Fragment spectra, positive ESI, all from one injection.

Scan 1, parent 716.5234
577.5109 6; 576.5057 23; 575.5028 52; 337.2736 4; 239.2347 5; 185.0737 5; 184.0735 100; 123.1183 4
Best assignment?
Ion formula C39H75NO8P+; adduct and structure open. Likely class: Glycerophospholipids. RT = 486 s.
Fragment ions: 575.5028 C37H67O4+ | 337.2736 C21H37O3+ | 184.0735 C5H15NO4P+

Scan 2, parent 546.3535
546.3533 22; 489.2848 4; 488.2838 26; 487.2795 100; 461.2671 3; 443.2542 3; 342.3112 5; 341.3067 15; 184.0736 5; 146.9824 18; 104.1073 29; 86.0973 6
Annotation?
[M+Na]+ of LPC 18:0, C26H54NO7P; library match, given at the level the spectrum supports. The spectrum gives chain length, not branching or attachment site. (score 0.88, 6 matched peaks). RT = 422 s.
Fragment ions: 546.3533 precursor | 487.2795 C23H45NaO7P+ | 341.3067 C21H41O3+ | 146.9824 C2H5NaO4P+ | 104.1073 C5H14NO+ | 86.0973 C5H12N+

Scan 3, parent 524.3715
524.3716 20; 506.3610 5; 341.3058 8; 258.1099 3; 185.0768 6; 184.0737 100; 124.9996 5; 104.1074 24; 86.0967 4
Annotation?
[M+H]+ of LPC 18:0, C26H54NO7P (rule-based lipid annotation). RT = 421 s.
Fragment ions: 524.3716 precursor | 506.3610 C26H53NO6P+ | 341.3058 C21H41O3+ | 184.0737 C5H15NO4P+ | 124.9996 C2H6O4P+ | 104.1074 C5H14NO+ | 86.0967 C5H12N+

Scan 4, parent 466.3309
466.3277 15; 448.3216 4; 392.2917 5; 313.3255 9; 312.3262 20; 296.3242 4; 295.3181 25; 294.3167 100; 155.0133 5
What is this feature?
Likely formula C23H48NO6P ([M+H]+, ion C23H49NO6P+). Likely class: Glycerophospholipids. RT = 430 s.
Structure candidates for C23H48NO6P [M+H]+, most likely first: CCCCCCCCC=CCCCCCCCCNCCOP(=O)(O)OCC(O)CO (in silico), p=9% | none of these, p=91%
Fragment ions: 466.3277 precursor | 392.2917 C20H43NO4P+ | 312.3262 C20H42NO+ | 294.3167 C20H40N+

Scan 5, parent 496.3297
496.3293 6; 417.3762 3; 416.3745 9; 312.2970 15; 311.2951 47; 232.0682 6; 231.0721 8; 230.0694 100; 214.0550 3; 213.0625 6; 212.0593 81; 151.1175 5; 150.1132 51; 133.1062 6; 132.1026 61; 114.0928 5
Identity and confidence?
Likely formula C24H49NO7S ([M+H]+, ion C24H50NO7S+). RT = 451 s.
Structure candidates for C24H49NO7S [M+H]+, most likely first: CCCCCCCCCCCCCCCCCC(=O)OCCN(CCO)CCOS(=O)(=O)O (in silico), p=21% | none of these, p=79%
Fragment ions: 496.3293 precursor | 416.3745 C24H50NO4+ | 311.2951 C20H39O2+ | 230.0694 C6H16NO6S+ | 212.0593 C6H14NO5S+ | 150.1132 C6H16NO3+ | 132.1026 C6H14NO2+

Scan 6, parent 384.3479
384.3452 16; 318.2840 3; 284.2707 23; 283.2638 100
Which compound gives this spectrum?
Ion formula C23H46NO3+; adduct and structure open. RT = 425 s.
Fragment ions: 384.3452 precursor | 283.2638 C18H35O2+

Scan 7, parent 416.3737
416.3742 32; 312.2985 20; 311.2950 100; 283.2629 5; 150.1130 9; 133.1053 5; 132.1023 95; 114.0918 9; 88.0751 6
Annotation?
Ion formula C24H50NO4+; adduct and structure open. Likely class: Fatty Acyls. RT = 437 s.
Fragment ions: 416.3742 precursor | 311.2950 C20H39O2+ | 283.2629 C18H35O2+ | 150.1130 C6H16NO3+ | 132.1023 C6H14NO2+ | 114.0918 C6H12NO+ | 88.0751 C4H10NO+

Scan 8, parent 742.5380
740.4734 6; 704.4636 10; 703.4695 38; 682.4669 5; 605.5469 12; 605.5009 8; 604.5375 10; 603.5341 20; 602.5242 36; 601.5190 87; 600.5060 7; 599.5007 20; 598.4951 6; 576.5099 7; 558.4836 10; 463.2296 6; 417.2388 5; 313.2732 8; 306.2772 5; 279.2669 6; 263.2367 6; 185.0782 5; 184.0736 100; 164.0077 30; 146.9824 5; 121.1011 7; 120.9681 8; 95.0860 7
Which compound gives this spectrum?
Ion formula C41H77NO8P+; adduct and structure open. Likely class: Glycerophospholipids. RT = 491 s.
Fragment ions: 603.5341 C39H71O4+ | 601.5190 C39H69O4+ | 599.5007 C39H67O4+ | 598.4951 C35H69NO4P+ | 576.5099 C33H71NO4P+ | 417.2388 C21H38O6P+ | 313.2732 C19H37O3+ | 263.2367 C18H31O+ | 184.0736 C5H15NO4P+ | 121.1011 C9H13+ | 120.9681 C2H2O4P+ | 95.0860 C7H11+

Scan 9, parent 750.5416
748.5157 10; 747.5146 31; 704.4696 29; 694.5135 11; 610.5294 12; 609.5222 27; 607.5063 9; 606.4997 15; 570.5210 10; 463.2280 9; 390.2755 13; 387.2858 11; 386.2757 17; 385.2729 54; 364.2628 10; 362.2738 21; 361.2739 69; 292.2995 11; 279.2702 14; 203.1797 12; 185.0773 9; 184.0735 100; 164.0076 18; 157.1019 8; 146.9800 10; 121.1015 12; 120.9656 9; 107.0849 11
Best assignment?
Ion formula C43H77NO7P+; adduct and structure open. Likely class: Glycerophospholipids. RT = 488 s.
Fragment ions: 610.5294 C41H70O3+• | 606.4997 C37H69NO3P+ | 390.2755 C20H41NO4P+ | 361.2739 C23H37O3+ | 292.2995 C20H38N+ | 203.1797 C15H23+ | 184.0735 C5H15NO4P+ | 157.1019 C12H13+ | 121.1015 C9H13+ | 107.0849 C8H11+

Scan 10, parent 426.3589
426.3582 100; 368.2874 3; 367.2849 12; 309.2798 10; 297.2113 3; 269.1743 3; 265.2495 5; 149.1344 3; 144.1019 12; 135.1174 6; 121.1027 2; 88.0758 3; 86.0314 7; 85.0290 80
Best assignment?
Fragments are those of a acylcarnitine. Mass fits CAR 18:1, C25H47NO4, as [M+H]+. Double-bond position and branching are not determined. RT = 415 s.
Fragment ions: 426.3582 precursor | 367.2849 C22H39O4+ | 309.2798 C20H37O2+ | 144.1019 C7H14NO2+ | 135.1174 C10H15+ | 88.0758 C4H10NO+ | 85.0290 C4H5O2+

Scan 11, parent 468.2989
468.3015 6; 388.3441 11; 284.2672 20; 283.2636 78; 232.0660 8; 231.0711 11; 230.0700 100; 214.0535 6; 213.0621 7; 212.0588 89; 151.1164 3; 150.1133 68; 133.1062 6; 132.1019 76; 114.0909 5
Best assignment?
Likely formula C22H45NO7S ([M+H]+, ion C22H46NO7S+). RT = 412 s.
Structure candidates for C22H45NO7S [M+H]+, most likely first: CCCCCCCCCCCCCCCC(=O)OCCN(CCO)CCOS(=O)(=O)O (in silico), p=22% | none of these, p=78%
Fragment ions: 468.3015 precursor | 388.3441 C22H46NO4+ | 283.2636 C18H35O2+ | 230.0700 C6H16NO6S+ | 214.0535 C9H12NO3S+ | 212.0588 C6H14NO5S+ | 150.1133 C6H16NO3+ | 132.1019 C6H14NO2+ | 114.0909 C6H12NO+

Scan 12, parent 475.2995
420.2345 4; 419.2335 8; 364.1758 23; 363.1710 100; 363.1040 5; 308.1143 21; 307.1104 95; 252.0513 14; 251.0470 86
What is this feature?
Likely formula C28H43O4P ([M+H]+, ion C28H44O4P+). Likely class: Organic phosphoric acids and derivatives. RT = 469 s.
Structure candidates for C28H43O4P [M+H]+, most likely first: bis(2,4-ditert-butylphenyl) hydrogen phosphate, CC(C)(C)c1ccc(OP(=O)(O)Oc2ccc(C(C)(C)C)cc2C(C)(C)C)c(C(C)(C)C)c1, p=30% | bis(2,6-ditert-butylphenyl) hydrogen phosphate, CC(C)(C)c1cccc(C(C)(C)C)c1OP(=O)(O)Oc1c(C(C)(C)C)cccc1C(C)(C)C, p=7% | CC(C)(C)CC(C)(C)c1ccc(OP(=O)(O)Oc2ccc(C(C)(C)CC(C)(C)C)cc2)cc1, p=4% | bis(3,5-ditert-butylphenyl) hydrogen phosphate, CC(C)(C)c1cc(OP(=O)(O)Oc2cc(C(C)(C)C)cc(C(C)(C)C)c2)cc(C(C)(C)C)c1, p=3% | none of these, p=56%
Fragment ions: 419.2335 C24H36O4P+ | 363.1710 C20H28O4P+ | 307.1104 C16H20O4P+ | 251.0470 C12H12O4P+

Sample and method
Source: Mus musculus
Acquired on: impact
Preparation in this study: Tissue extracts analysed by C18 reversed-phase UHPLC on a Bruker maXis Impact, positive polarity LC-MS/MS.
Method: C18 RP-UHPLC positive maXis Impact
Treatment: Candida colonization
Material: vagina
